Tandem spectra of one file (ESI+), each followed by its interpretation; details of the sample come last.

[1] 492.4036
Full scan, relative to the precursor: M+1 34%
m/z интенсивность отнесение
102.1275 999
85.1009 78 C6H13+
60.0807 22
Annotation: Tentative composition C30H54NO4+. (p = 0.81). tR 14.6 min. Collision energy 30.

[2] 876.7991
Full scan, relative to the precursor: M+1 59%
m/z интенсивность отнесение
577.5174 999 C37H69O4+
92.0073 663
603.5307 520
821.4919 519
730.4238 491
154.9788 464
437.4793 454
261.1474 419 C16H21O3+
102.9171 388
105.0228 380
Annotation: triacylglycerol; TG 52:2; C55H102O6; [M+NH4]+. Sum composition; the individual chains are not resolved. tR 14.6 min. Collision energy 30.

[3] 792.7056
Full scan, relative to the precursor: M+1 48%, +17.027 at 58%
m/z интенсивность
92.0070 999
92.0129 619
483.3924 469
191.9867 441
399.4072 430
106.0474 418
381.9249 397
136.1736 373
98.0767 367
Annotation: No annotation. tR 14.6 min. Collision energy 30.

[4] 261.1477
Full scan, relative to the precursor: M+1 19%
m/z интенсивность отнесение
149.0229 999 C8H5O3+ (loss of C8H16)
71.0853 166 C5H11+ (loss of C11H10O3)
57.0700 149 C4H9+
121.0281 39
Annotation: The ion is C16H21O3+. Likely class: Benzene and substituted derivatives. (p = 1.00). tR 14.6 min. Collision energy 30.

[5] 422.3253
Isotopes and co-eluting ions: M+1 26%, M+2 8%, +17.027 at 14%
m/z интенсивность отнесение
149.0227 999 C8H5O3+
71.0853 136 C5H11+
167.0329 102 C8H7O4+
57.0701 86 C4H9+
305.3542 24
214.0581 21
192.8111 21
Annotation: Ion C25H44NO4+, likely [M+NH4]+ of C25H40O4; structure open. Likely class: Benzene and substituted derivatives. (p = 0.94). tR 14.7 min. Collision energy 30.

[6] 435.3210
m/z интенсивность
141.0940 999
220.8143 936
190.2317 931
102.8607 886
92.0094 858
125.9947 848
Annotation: No confident match or formula. tR 14.9 min. Collision energy 30.

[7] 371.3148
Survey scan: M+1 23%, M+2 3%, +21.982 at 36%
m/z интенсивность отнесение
129.0543 999 C6H9O3+
111.0436 640 C6H7O2+
147.0648 574 C6H11O4+
101.0595 558 C5H9O2+
71.0854 270 C5H11+
57.0700 199 C4H9+ (*CCCC)
55.0544 50 C4H7+
83.0489 39 C5H7O+
91.0572 39
285.0097 25
Annotation: Neutral formula C22H42O4 ([M+H]+); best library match Di(2-ethylhexyl) adipate, SMILES O(CC(CC)CCCC)C(=O)CCCCC(=O)OCC(CC)CCCC. Compound class: Fatty Acyls. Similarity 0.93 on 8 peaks. tR 14.9 min. Collision energy 30.

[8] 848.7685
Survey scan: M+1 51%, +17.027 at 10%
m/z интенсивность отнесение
95.0849 999 C7H11+
81.0698 815 C6H9+
83.0852 756 C6H11+
67.0541 733 C5H7+
109.1005 680 C8H13+
121.1004 668 C9H13+
549.4865 659 C35H65O4+
577.5167 642 C37H69O4+
92.0090 619
575.4981 583
Annotation: The ion is C53H102NO6+. Likely class: Glycerolipids. (p = 1.00). tR 15.2 min. Collision energy 30.

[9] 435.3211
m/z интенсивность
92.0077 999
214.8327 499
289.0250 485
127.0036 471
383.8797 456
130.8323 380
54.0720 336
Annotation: Unassigned. tR 15.2 min. Collision energy 30.

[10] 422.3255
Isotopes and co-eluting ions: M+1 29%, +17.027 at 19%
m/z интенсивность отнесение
149.0230 999 C8H5O3+
71.0855 128 C5H11+
167.0332 124 C8H7O4+
57.0700 64 C4H9+
Annotation: Ion C25H44NO4+, likely [M+NH4]+ of C25H40O4; structure open. Likely class: Benzene and substituted derivatives. (p = 0.94). tR 15.2 min. Collision energy 30.

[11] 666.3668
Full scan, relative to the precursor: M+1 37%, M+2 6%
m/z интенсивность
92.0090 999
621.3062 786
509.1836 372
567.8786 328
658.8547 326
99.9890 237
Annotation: No confident match or formula. tR 15.3 min. Collision energy 30.

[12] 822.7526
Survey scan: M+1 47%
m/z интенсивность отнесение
549.4856 999 C35H65O4+
551.5012 423 C35H67O4+
95.0856 201 C7H11+
373.0224 154
83.0858 151 C6H11+
92.0094 148
482.9620 144
483.2342 143
71.0855 133 C5H11+
81.0698 132 C6H9+
Annotation: Level 3: TG 48:1 | C51H96O6 | [M+NH4]+. tR 15.3 min. Collision energy 30.

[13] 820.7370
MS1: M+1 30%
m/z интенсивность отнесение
95.0858 999 C7H11+
69.0698 988 C5H9+
92.0107 899
81.0695 868 C6H9+
121.1010 699 C9H13+
248.3069 544
549.4807 532
142.9415 518
83.0851 515 C6H11+
793.2059 502
Annotation: Tentative composition C51H98NO6+. tR 15.3 min. Collision energy 30.

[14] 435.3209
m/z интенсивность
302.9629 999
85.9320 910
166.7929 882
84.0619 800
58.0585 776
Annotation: Not annotated. tR 15.3 min. Collision energy 30.

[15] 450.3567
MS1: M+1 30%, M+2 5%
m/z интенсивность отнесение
60.0807 999 C3H10N+
149.0228 66 C8H5O3+
Annotation: The ion is C27H48NO4+. (p = 0.97). tR 15.5 min. Collision energy 30.

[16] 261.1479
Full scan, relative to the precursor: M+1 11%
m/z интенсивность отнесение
149.0228 999 C8H5O3+ (loss of C8H16)
71.0853 160 C5H11+ (loss of C11H10O3)
57.0699 155 C4H9+
121.0278 39
92.0098 25
Annotation: The ion is C16H21O3+. Likely class: Benzene and substituted derivatives. (p = 1.00). tR 15.6 min. Collision energy 30.

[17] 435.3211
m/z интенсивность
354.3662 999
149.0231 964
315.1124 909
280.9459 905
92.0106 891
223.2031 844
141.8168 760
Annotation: No confident match or formula. tR 15.9 min. Collision energy 30.

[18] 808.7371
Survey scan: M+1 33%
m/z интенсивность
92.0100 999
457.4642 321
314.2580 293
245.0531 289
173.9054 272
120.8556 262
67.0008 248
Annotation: Unassigned. tR 15.9 min. Collision energy 30.

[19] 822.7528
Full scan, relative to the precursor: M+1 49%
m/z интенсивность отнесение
549.4846 999 C35H65O4+
551.5010 578 C35H67O4+
95.0856 298 C7H11+
81.0695 276 C6H9+
71.0852 260 C5H11+
85.1010 245 C6H13+
57.0700 223 C4H9+
694.6849 223 C48H88NO+ (loss of C3H12O5)
602.7925 209
739.7516 202 C48H99O4+ (loss of C3HNO2)
Annotation: The ion is C51H100NO6+. Likely class: Glycerolipids. (p = 1.00). tR 16.0 min. Collision energy 30.

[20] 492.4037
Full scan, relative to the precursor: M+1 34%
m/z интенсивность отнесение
102.1274 999
85.1010 70 C6H13+
60.0807 24
Annotation: Tentative composition C30H54NO4+. (p = 0.81). tR 16.6 min. Collision energy 30.

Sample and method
Sample origin: Mus musculus
Instrument: Thermo Q Exactive Orbitrap
Sample: strain: 3T3-L1; material: differentiated adipocytes (cultured cells); genotype: wild type; dose: 100 uM; treatment: even-chain fatty acid mix (FA 16:0, FA 16:1(9Z)); time: 96 h
Study: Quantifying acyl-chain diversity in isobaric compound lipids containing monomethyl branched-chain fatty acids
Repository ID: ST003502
